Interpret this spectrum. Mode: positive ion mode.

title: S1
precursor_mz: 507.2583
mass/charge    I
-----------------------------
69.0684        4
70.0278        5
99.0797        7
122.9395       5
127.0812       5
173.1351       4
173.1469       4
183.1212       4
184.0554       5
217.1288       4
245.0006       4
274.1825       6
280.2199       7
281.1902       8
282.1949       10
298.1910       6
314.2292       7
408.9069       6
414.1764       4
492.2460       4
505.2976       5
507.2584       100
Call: Not annotated. Observed at 525 s.

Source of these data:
Organism: Dictyotales
MS platform: UHPLC-ESI-MS qTof
Preparation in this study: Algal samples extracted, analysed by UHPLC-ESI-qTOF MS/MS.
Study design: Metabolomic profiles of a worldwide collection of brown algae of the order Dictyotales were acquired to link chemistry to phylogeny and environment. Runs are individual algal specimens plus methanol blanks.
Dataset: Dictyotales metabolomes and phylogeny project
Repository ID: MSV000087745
